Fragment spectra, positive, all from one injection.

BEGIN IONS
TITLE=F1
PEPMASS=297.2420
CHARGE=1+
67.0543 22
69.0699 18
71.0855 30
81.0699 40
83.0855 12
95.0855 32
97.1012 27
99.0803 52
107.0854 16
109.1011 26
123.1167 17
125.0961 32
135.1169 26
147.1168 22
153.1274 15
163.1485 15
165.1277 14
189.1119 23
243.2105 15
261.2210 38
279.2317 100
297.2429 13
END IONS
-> Composition C18H33O3+; not identified further. (p = 1.00). tR 14.0 min.
Peak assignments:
  67.0543 = C5H7+
  69.0699 = C5H9+
  71.0855 = C5H11+
  81.0699 = C6H9+
  83.0855 = C6H11+
  95.0855 = C7H11+
  97.1012 = C7H13+
  99.0803 = C6H11O+
  107.0854 = C8H11+
  109.1011 = C8H13+
  123.1167 = C9H15+
  125.0961 = C8H13O+
  135.1169 = C10H15+
  147.1168 = C11H15+
  153.1274 = C10H17O+
  163.1485 = C12H19+
  165.1277 = C11H17O+
  243.2105 = C18H27+ (3 H2O lost)
  261.2210 = C18H29O+ (2 H2O lost)
  279.2317 = C18H31O2+ (H2O lost)
  297.2429 = C18H33O3+ precursor

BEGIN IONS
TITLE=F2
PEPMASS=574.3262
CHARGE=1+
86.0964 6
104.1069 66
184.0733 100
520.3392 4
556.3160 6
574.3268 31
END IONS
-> Composition C26H54ClNO8P+; not identified further. Class: Glycerophospholipids. (p = 0.90). tR 14.0 min.
Peak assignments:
  86.0964 = C5H12N+
  104.1069 = C5H14NO+
  556.3160 = C26H52ClNO7P+ (H2O lost)
  574.3268 = C26H54ClNO8P+ precursor
Candidates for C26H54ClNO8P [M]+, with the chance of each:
  CCCCCCCCC(O)C(Cl)CCCCCCCC(=O)OC(CO)CO[P+]([O-])(O)OCC[N+](C)(C)C (0.14)
  something else (0.86)

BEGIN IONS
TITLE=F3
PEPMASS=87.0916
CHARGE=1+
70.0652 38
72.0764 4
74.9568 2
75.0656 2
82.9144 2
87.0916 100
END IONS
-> C4H11N2+; most likely C4H10N2 as [M+H]+. No structure assigned. (p = 0.96). tR 14.1 min.
Peak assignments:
  70.0652 = C4H8N+ (NH3 lost)
  87.0916 = C4H11N2+ precursor
Candidates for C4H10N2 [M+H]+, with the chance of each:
  Piperazine, C1CNCCN1 (0.38)
  1-Aminopyrrolidine, NN1CCCC1 (0.06)
  3-iminobutan-2-amine, CC(=N)C(C)N (0.04)
  butanimidamide, CCCC(=N)N (0.04)
  Diazinane, C1CCNNC1 (0.03)
  something else (0.45)

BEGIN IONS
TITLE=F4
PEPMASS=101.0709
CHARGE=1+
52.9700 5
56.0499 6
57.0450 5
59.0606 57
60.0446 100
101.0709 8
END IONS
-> Composition C4H9N2O+; not identified further. (p = 1.00). tR 14.1 min.
Peak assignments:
  56.0499 = C3H6N+ (CH3NO lost)
  57.0450 = C2H5N2+ (C2H4O lost)
  59.0606 = C2H7N2+ (C2H2O lost)
  60.0446 = C2H6NO+ (C2H3N lost)
  101.0709 = C4H9N2O+ precursor

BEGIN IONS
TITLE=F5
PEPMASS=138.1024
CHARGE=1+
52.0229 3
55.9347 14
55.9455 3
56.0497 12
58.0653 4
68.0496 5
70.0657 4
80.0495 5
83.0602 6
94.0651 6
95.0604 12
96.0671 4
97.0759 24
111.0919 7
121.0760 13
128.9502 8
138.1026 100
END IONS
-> Composition C7H12N3+; not identified further. (p = 0.99). tR 14.1 min.
Peak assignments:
  56.0497 = C3H6N+ (C4H6N2 lost)
  58.0653 = C3H8N+ (C4H4N2 lost)
  68.0496 = C4H6N+ (C3H6N2 lost)
  70.0657 = C4H8N+ (C3H4N2 lost)
  80.0495 = C5H6N+ (C2H6N2 lost)
  83.0602 = C4H7N2+ (C3H5N lost)
  94.0651 = C6H8N+ (CH4N2 lost)
  95.0604 = C5H7N2+ (C2H5N lost)
  97.0759 = C5H9N2+ (C2H3N lost)
  111.0919 = C6H11N2+ (HCN lost)
  121.0760 = C7H9N2+ (NH3 lost)
  138.1026 = C7H12N3+ precursor

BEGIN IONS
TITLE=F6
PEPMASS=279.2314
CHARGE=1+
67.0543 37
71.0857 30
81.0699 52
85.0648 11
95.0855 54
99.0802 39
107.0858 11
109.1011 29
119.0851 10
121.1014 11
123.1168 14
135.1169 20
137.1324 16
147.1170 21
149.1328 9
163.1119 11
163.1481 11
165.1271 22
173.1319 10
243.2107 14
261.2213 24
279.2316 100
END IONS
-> Composition C18H31O2+; not identified further. Class: Fatty Acyls. (p = 1.00). tR 14.2 min.
Peak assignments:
  67.0543 = C5H7+
  71.0857 = C5H11+
  81.0699 = C6H9+
  85.0648 = C5H9O+
  95.0855 = C7H11+
  99.0802 = C6H11O+
  107.0858 = C8H11+
  109.1011 = C8H13+
  119.0851 = C9H11+
  121.1014 = C9H13+
  123.1168 = C9H15+
  135.1169 = C10H15+
  137.1324 = C10H17+
  147.1170 = C11H15+
  149.1328 = C11H17+
  163.1119 = C11H15O+
  163.1481 = C12H19+
  165.1271 = C11H17O+
  243.2107 = C18H27+ (2 H2O lost)
  261.2213 = C18H29O+ (H2O lost)
  279.2316 = C18H31O2+ precursor

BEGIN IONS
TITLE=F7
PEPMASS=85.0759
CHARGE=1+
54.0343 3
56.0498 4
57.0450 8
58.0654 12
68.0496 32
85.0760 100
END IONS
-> Composition C4H9N2+; not identified further. (p = 1.00). tR 14.3 min.
Peak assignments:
  54.0343 = C3H4N+ (CH5N lost)
  56.0498 = C3H6N+ (CH3N lost)
  57.0450 = C2H5N2+ (C2H4 lost)
  58.0654 = C3H8N+ (HCN lost)
  68.0496 = C4H6N+ (NH3 lost)
  85.0760 = C4H9N2+ precursor
Candidates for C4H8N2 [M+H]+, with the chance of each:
  4-aminobutanenitrile, N#CCCCN (0.22)
  3,4-dihydro-2H-pyrrol-5-amine, NC1=NCCC1 (0.04)
  something else (0.74)

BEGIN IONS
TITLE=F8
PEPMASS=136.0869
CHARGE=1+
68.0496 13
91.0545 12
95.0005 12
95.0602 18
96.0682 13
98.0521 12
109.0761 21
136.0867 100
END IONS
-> Composition C7H10N3+; not identified further. (p = 1.00). tR 14.3 min.
Peak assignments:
  68.0496 = C4H6N+ (C3H4N2 lost)
  95.0602 = C5H7N2+ (C2H3N lost)
  109.0761 = C6H9N2+ (HCN lost)
  136.0867 = C7H10N3+ precursor

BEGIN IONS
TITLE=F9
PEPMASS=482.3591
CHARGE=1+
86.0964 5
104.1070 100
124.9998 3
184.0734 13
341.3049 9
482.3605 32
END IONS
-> [M+H]+ of LPC O-16:0, C24H52NO6P; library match, given at the level the spectrum supports. tR 14.3 min.
Peak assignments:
  86.0964 = C5H12N+
  104.1070 = C5H14NO+
  124.9998 = C2H6O4P+
  184.0734 = C5H15NO4P+
  482.3605 = C24H53NO6P+ precursor

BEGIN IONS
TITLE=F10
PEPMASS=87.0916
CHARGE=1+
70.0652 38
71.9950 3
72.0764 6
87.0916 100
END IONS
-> C4H11N2+; most likely C4H10N2 as [M+H]+. No structure assigned. (p = 0.90). tR 14.5 min.
Peak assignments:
  70.0652 = C4H8N+ (NH3 lost)
  87.0916 = C4H11N2+ precursor
Candidates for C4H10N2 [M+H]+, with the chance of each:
  3-iminobutan-2-amine, CC(=N)C(C)N (0.37)
  2-methylcyclopropane-1,1-diamine, CC1CC1(N)N (0.05)
  something else (0.58)

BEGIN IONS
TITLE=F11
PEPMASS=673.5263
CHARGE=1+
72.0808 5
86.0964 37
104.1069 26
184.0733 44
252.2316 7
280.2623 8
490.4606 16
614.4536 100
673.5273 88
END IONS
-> Lipid SM 32:2;O2 (C37H73N2O6P, [M+H]+); chains and positions are not fixed. (p = 0.93). tR 14.5 min.
Peak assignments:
  72.0808 = C4H10N+
  86.0964 = C5H12N+
  104.1069 = C5H14NO+
  184.0733 = C5H15NO4P+
  252.2316 = C16H30NO+
  280.2623 = C18H34NO+
  490.4606 = C32H60NO2+
  614.4536 = C34H65NO6P+ (C3H9N lost)
  673.5273 = C37H74N2O6P+ precursor

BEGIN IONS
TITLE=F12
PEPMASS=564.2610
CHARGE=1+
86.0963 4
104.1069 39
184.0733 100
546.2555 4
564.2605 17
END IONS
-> Not annotated. tR 14.5 min.

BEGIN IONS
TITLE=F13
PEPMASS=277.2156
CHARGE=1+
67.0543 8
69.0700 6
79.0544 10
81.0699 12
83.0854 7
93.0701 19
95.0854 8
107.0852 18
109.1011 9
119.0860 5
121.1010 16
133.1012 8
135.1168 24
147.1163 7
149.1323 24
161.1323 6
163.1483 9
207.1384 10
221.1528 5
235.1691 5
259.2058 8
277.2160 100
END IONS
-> Composition C18H29O2+; not identified further. (p = 1.00). tR 14.6 min.
Peak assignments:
  67.0543 = C5H7+
  69.0700 = C5H9+
  79.0544 = C6H7+
  81.0699 = C6H9+
  83.0854 = C6H11+
  93.0701 = C7H9+
  95.0854 = C7H11+
  107.0852 = C8H11+
  109.1011 = C8H13+
  119.0860 = C9H11+
  121.1010 = C9H13+
  133.1012 = C10H13+
  135.1168 = C10H15+
  147.1163 = C11H15+
  149.1323 = C11H17+
  161.1323 = C12H17+
  163.1483 = C12H19+
  207.1384 = C13H19O2+ (C5H10 lost)
  221.1528 = C14H21O2+ (C4H8 lost)
  235.1691 = C15H23O2+ (C3H6 lost)
  259.2058 = C18H27O+ (H2O lost)
  277.2160 = C18H29O2+ precursor

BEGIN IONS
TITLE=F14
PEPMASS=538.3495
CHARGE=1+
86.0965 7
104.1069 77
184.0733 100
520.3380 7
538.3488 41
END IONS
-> Lipid LPC 18:1;O (C26H52NO8P, [M+H]+); chains and positions are not fixed. (p = 0.91). tR 14.7 min.
Peak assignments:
  86.0965 = C5H12N+
  104.1069 = C5H14NO+
  184.0733 = C5H15NO4P+
  520.3380 = C26H51NO7P+ (H2O lost)
  538.3488 = C26H53NO8P+ precursor

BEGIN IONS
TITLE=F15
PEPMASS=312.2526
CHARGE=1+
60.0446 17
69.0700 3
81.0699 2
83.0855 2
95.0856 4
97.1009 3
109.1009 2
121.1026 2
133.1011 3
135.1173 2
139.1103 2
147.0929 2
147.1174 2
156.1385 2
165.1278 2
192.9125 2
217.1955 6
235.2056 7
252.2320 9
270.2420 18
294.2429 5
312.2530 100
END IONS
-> Composition C18H34NO3+; not identified further. (p = 0.99). tR 14.7 min.
Peak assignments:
  60.0446 = C2H6NO+
  69.0700 = C5H9+
  81.0699 = C6H9+
  83.0855 = C6H11+
  95.0856 = C7H11+
  97.1009 = C7H13+
  109.1009 = C8H13+
  133.1011 = C10H13+
  135.1173 = C10H15+
  147.1174 = C11H15+
  156.1385 = C9H18NO+
  165.1278 = C11H17O+
  217.1955 = C16H25+ (C2H9NO3 lost)
  235.2056 = C16H27O+ (C2H7NO2 lost)
  252.2320 = C16H30NO+ (C2H4O2 lost)
  270.2420 = C16H32NO2+ (C2H2O lost)
  294.2429 = C18H32NO2+ (H2O lost)
  312.2530 = C18H34NO3+ precursor

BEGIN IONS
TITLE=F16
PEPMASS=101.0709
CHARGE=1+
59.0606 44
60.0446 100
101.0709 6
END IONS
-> Composition C4H9N2O+; not identified further. (p = 0.95). tR 14.9 min.
Peak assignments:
  59.0606 = C2H7N2+ (C2H2O lost)
  60.0446 = C2H6NO+ (C2H3N lost)
  101.0709 = C4H9N2O+ precursor

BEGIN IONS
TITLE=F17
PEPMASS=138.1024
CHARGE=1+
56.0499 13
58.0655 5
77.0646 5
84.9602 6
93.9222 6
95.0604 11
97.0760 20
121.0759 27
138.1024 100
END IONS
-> Composition C7H12N3+; not identified further. (p = 0.98). tR 15.0 min.
Peak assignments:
  56.0499 = C3H6N+ (C4H6N2 lost)
  58.0655 = C3H8N+ (C4H4N2 lost)
  95.0604 = C5H7N2+ (C2H5N lost)
  97.0760 = C5H9N2+ (C2H3N lost)
  121.0759 = C7H9N2+ (NH3 lost)
  138.1024 = C7H12N3+ precursor

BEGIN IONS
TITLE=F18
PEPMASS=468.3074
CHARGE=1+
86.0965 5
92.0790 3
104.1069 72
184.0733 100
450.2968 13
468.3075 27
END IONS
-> LPC 14:0, C22H46NO7P, [M+H]+; lysophosphatidylcholine by its class-specific fragments. tR 15.1 min.
Peak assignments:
  86.0965 = C5H12N+
  104.1069 = C5H14NO+
  184.0733 = C5H15NO4P+
  450.2968 = C22H45NO6P+ (H2O lost)
  468.3075 = C22H47NO7P+ precursor

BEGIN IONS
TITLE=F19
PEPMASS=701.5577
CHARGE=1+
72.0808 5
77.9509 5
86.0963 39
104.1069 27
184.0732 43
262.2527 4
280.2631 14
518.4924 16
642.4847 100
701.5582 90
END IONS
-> Lipid SM 34:2;O2 (C39H77N2O6P, [M+H]+); chains and positions are not fixed. (p = 0.90). tR 15.2 min.
Peak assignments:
  72.0808 = C4H10N+
  86.0963 = C5H12N+
  104.1069 = C5H14NO+
  184.0732 = C5H15NO4P+
  280.2631 = C18H34NO+
  518.4924 = C34H64NO2+
  642.4847 = C36H69NO6P+ (C3H9N lost)
  701.5582 = C39H78N2O6P+ precursor

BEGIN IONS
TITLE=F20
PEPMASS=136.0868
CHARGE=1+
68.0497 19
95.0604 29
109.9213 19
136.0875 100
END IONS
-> Composition C7H10N3+; not identified further. (p = 1.00). tR 15.4 min.
Peak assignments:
  68.0497 = C4H6N+ (C3H4N2 lost)
  95.0604 = C5H7N2+ (C2H3N lost)
  136.0875 = C7H10N3+ precursor

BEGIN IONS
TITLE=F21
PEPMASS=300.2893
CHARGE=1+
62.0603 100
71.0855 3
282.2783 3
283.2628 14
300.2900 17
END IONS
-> Lipid: NAE 16:0 (C18H37NO2, [M+H]+). Branching and the place of the chain on the backbone are not determined. tR 15.6 min.
Peak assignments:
  62.0603 = C2H8NO+
  283.2628 = C18H35O2+ (NH3 lost)
  300.2900 = C18H38NO2+ precursor

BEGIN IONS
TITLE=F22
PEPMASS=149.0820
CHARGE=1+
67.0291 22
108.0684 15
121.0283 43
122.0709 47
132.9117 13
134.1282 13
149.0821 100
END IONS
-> C7H9N4+; most likely C7H8N4 as [M+H]+. No structure assigned. (p = 0.96). tR 15.6 min.
Peak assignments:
  67.0291 = C3H3N2+ (C4H6N2 lost)
  108.0684 = C6H8N2+•
  122.0709 = C6H8N3+ (HCN lost)
  149.0821 = C7H9N4+ precursor
Candidates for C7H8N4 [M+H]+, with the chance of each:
  4-methylpyrrolo[2,3-d]pyrimidin-4-amine, CC1(N)N=CN=C2N=CC=C21 (0.10)
  6-methylimidazo[1,5-a]pyrazin-8-amine, Cc1cn2cncc2c(N)n1 (0.03)
  something else (0.87)

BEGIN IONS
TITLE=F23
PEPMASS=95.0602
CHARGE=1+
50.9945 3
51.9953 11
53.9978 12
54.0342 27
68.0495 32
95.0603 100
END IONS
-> Composition C5H7N2+; not identified further. (p = 0.93). tR 15.9 min.
Peak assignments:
  54.0342 = C3H4N+ (C2H3N lost)
  68.0495 = C4H6N+ (HCN lost)
  95.0603 = C5H7N2+ precursor

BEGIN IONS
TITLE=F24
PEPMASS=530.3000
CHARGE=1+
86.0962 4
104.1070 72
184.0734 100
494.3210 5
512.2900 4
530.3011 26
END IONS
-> No annotation. tR 15.9 min.

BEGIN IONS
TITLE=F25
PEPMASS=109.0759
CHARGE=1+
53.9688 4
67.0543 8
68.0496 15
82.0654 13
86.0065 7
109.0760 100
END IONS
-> Composition C6H9N2+; not identified further. Class: Diazines. (p = 1.00). tR 16.3 min.
Peak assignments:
  67.0543 = C5H7+ (CH2N2 lost)
  68.0496 = C4H6N+ (C2H3N lost)
  82.0654 = C5H8N+ (HCN lost)
  109.0760 = C6H9N2+ precursor

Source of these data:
Organism or sample type: Homo sapiens
Preparation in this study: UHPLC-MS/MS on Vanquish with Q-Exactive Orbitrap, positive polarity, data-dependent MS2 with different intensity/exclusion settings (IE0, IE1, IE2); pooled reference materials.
Run details: material: serum (reference material SRM 971); method: LC-MS/MS positive, data-dependent MS2 setting IE1
Title: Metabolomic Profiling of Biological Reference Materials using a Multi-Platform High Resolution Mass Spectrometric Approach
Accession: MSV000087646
